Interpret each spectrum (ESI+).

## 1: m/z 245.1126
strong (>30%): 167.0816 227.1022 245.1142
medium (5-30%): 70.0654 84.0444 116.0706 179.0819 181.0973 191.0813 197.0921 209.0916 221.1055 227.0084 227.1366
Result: Composition C10H17N2O5+; not identified further. Confidence 0.99. Observed at 3.7 min.
Ranked candidates for C10H16N2O5 [M+H]+: Glu-Pro, NC(CCC(=O)O)C(=O)N1CCCC1C(=O)O, p=0.24; other, p=0.76

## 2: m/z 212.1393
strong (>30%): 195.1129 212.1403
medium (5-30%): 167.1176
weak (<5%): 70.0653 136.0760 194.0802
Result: Composition C10H18N3O2+; not identified further. Confidence 0.98. Observed at 3.7 min.

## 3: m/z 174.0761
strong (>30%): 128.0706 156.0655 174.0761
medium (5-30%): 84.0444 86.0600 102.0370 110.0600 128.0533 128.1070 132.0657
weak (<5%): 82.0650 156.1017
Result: Ion C7H12NO4+, likely [M+H]+ of C7H11NO4; structure open. Confidence 0.71. Observed at 3.7 min.
Ranked candidates for C7H11NO4 [M+H]+: 1-(2-hydroxyethyl)-5-oxopyrrolidine-2-carboxylic acid, O=C(O)C1CCC(=O)N1CCO, p=0.17; 4-amino-5,6-dioxoheptanoic acid, CC(=O)C(=O)C(N)CCC(=O)O, p=0.04; CC(=O)C(=O)NCCCC(=O)O (in silico), p=0.03; other, p=0.76

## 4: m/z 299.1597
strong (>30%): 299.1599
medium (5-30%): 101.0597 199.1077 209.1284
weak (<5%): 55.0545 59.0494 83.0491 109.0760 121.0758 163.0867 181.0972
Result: C14H23N2O5+ fits the precursor and fragments; [M+H]+ of C14H22N2O5. Structure not assigned. Observed at 3.7 min.

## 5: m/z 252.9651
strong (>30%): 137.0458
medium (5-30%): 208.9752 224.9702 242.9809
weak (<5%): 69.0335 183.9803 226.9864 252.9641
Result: Not annotated. Observed at 3.7 min.

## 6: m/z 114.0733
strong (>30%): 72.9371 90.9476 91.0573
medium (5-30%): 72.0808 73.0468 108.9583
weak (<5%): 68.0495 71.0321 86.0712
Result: Unassigned. Observed at 3.7 min.

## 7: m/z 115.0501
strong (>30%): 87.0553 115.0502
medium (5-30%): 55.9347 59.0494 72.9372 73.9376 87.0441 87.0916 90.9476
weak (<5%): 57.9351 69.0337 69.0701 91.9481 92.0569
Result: Ion C4H7N2O2+, likely [M+H]+ of C4H6N2O2; structure open. Confidence 0.96. Observed at 3.8 min.
Ranked candidates for C4H6N2O2 [M+H]+: 2,5-Diketopiperazine, OC1=NCC(O)=NC1, p=0.07; Dioxy-creatinine, CN1CC(O)=NC1=O, p=0.07; other, p=0.86

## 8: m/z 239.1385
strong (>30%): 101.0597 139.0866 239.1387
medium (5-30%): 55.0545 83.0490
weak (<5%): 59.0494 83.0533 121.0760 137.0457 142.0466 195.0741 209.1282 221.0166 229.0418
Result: Composition C12H19N2O3+; not identified further. Confidence 0.97. Observed at 3.8 min.

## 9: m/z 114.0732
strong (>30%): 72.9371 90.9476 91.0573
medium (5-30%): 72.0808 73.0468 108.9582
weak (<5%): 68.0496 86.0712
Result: Not annotated. Observed at 3.8 min.

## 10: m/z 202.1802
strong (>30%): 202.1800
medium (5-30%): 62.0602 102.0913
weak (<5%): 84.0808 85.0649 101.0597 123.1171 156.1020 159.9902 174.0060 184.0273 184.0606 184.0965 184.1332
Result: Tentative: 4-Hydroxy-1-(2-hydroxyethyl)-2,2,6,6-tetramethylpiperidine (C11H23NO2, [M+H]+), CC1(C)CC(O)CC(C)(C)N1CCO, or a close isomer. Observed at 3.9 min.

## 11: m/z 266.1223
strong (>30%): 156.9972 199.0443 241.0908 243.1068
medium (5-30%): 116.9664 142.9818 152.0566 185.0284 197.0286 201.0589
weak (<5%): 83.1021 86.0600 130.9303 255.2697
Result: Unassigned. Observed at 3.9 min.

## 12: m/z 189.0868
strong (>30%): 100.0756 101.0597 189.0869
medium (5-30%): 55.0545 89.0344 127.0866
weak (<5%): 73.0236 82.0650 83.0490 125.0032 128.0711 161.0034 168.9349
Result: Ion C7H13N2O4+, likely [M+H]+ of C7H12N2O4; structure open. Likely class: Carboxylic acids and derivatives. Confidence 0.70. Observed at 3.9 min.

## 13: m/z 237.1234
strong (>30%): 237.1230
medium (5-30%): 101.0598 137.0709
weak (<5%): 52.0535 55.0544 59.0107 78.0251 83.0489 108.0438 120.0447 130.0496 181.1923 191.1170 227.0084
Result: Composition C12H17N2O3+; not identified further. Confidence 0.97. Observed at 3.9 min.

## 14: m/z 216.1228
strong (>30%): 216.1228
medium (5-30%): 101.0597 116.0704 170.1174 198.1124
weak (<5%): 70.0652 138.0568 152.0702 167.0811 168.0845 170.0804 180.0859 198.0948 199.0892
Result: Ion C10H18NO4+, likely [M+H]+ of C10H17NO4; structure open. Confidence 0.96. Observed at 4.0 min.
Ranked candidates for C10H17NO4 [M+H]+: CC(C)C(C(=O)O)N1CCCC1C(=O)O, p=0.14; O=C(O)CCCCN1CCCC1C(=O)O (in silico), p=0.04; other, p=0.82

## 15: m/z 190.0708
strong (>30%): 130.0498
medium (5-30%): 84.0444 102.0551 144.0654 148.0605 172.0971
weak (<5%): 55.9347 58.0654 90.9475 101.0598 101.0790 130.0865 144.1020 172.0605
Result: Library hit: N-acetyl-dl-glutamic acid; C7H11NO5; [M+H]+; CC(O)=NC(CCC(=O)O)C(=O)O. Observed at 4.0 min.

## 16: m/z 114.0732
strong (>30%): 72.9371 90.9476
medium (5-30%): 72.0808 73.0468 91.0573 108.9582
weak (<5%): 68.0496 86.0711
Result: No annotation. Observed at 4.0 min.

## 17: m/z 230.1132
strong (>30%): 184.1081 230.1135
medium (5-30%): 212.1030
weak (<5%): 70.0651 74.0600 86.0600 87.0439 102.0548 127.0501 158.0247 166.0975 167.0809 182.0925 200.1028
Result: Ion C9H16N3O4+, likely [M+H]+ of C9H15N3O4; structure open. Confidence 0.85. Observed at 4.0 min.

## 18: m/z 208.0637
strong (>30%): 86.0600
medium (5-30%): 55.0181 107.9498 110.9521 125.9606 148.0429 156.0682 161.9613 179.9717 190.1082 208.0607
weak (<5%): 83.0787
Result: Ion C7H14NO4S+, likely [M+H]+ of C7H13NO4S; structure open. Confidence 0.97. Observed at 4.0 min.

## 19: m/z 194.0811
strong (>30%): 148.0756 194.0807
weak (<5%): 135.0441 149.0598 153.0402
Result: Composition C10H12NO3+; not identified further. Confidence 1.00. Observed at 4.1 min.

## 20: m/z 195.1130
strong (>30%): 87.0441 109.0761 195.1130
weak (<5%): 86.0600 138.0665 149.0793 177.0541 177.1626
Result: Composition C10H15N2O2+; not identified further. Confidence 1.00. Observed at 4.2 min.

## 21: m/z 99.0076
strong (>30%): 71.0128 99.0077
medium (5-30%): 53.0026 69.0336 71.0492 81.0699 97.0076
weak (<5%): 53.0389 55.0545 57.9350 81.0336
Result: Composition C4H3O3+; not identified further. Confidence 1.00. Observed at 4.2 min.
Ranked candidates: Fumaric acid, O=C(O)C=CC(=O)O as [M+H-H2O]+, p=0.44; 3-methylideneoxetane-2,4-dione, C=C1C(=O)OC1=O as [M+H]+, p=0.09; other, p=0.47

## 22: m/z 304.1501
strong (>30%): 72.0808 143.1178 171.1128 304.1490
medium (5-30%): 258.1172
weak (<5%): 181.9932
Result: Ion C12H22N3O6+, likely [M+H]+ of C12H21N3O6; structure open. Likely class: Polypeptides. Confidence 1.00. Observed at 4.2 min.
Ranked candidates for C12H21N3O6 [M+H]+: Val-Ala-Asp, CC(NC(=O)C(N)C(C)C)C(=O)NC(CC(=O)O)C(=O)O, p=0.08; Ala-Val-Asp, CC(N)C(=O)NC(C(=O)NC(CC(=O)O)C(=O)O)C(C)C, p=0.03; other, p=0.89

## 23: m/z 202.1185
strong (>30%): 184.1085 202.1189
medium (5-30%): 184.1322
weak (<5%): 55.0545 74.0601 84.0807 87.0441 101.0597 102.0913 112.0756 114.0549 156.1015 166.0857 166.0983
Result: Composition C8H16N3O3+; not identified further. Confidence 0.94. Observed at 4.3 min.

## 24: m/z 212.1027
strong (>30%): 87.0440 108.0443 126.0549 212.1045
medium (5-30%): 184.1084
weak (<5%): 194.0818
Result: Tentative composition C9H14N3O3+. Confidence 0.82. Observed at 4.3 min.

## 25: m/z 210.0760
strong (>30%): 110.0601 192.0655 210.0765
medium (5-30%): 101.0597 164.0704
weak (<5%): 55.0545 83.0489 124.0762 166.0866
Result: Ion C10H12NO4+, likely [M+H]+ of C10H11NO4; structure open. Confidence 0.81. Observed at 4.3 min.
Ranked candidates for C10H11NO4 [M+H]+: 4-Hydroxyphenylacetylglycine, O=C(O)CNC(=O)Cc1ccc(O)cc1, p=0.08; N-Formyl-tyrosine, O=CNC(Cc1ccc(O)cc1)C(=O)O, p=0.03; other, p=0.89

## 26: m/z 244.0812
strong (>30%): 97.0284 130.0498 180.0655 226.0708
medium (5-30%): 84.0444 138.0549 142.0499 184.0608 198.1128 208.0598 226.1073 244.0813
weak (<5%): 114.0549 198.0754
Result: Ion C10H14NO6+, likely [M+H]+ of C10H13NO6; structure open. Confidence 0.97. Observed at 4.3 min.

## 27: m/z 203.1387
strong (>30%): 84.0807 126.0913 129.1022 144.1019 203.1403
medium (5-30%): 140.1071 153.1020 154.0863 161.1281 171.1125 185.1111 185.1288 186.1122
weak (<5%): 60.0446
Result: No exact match. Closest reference: N-alpha-acetyllysine, CC(O)=NC(CCCCN)C(=O)O ([M+H]+ 189.1234), shifted by +14.0157 (+CH2). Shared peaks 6, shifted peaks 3. Likely C9H18N2O3, observed as [M+H]+. The formula is firmer than the structure. Observed at 4.3 min.

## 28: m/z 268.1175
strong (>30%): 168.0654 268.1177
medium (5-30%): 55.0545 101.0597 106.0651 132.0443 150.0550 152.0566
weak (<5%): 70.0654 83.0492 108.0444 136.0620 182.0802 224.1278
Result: Composition C13H18NO5+; not identified further. Confidence 0.94. Observed at 4.4 min.

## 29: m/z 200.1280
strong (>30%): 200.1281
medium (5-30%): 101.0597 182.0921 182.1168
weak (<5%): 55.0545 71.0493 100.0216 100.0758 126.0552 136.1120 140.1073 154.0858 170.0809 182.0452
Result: Composition C10H18NO3+; not identified further. Confidence 0.99. Observed at 4.4 min.

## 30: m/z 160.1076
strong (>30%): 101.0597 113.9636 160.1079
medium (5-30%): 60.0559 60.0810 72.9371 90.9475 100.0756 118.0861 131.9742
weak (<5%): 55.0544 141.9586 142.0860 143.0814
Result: Ion C6H14N3O2+, likely [M+H]+ of C6H13N3O2; structure open. Confidence 0.93. Observed at 4.4 min.
Ranked candidates for C6H13N3O2 [M+H]+: delta-guanidinovaleric acid, N=C(N)NCCCCC(=O)O, p=0.49; other, p=0.51

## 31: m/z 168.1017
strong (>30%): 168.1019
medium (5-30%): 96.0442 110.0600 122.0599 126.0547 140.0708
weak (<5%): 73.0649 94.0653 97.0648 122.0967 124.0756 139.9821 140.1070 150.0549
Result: Composition C9H14NO2+; not identified further. Confidence 0.96. Observed at 4.4 min.

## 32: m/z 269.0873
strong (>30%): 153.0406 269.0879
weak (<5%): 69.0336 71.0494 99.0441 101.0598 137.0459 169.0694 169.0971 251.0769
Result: Ion C10H13N4O5+, likely [M+H]+ of C10H12N4O5; structure open. Confidence 0.94. Observed at 4.4 min.
Ranked candidates for C10H12N4O5 [M+H]+: O=c1[nH]c(=O)c2ncn(C3CC(O)C(CO)O3)c2[nH]1, p=0.06; xanthosine, O=c1nc(O)c2c(ncn2C2CC(O)C(CO)O2)[nH]1, p=0.04; other, p=0.90

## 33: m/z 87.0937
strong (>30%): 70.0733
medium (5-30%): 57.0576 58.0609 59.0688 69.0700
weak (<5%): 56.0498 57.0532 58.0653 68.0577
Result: Unknown. Observed at 4.4 min.

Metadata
Organism or sample type: Homo sapiens
Preparation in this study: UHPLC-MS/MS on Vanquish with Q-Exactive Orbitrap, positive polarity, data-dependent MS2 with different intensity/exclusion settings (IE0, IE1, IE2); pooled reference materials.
This injection: extract: lyophilized; material: stool; method: LC-MS/MS positive, data-dependent MS2 setting IE1; treatment: vegan diet
Study: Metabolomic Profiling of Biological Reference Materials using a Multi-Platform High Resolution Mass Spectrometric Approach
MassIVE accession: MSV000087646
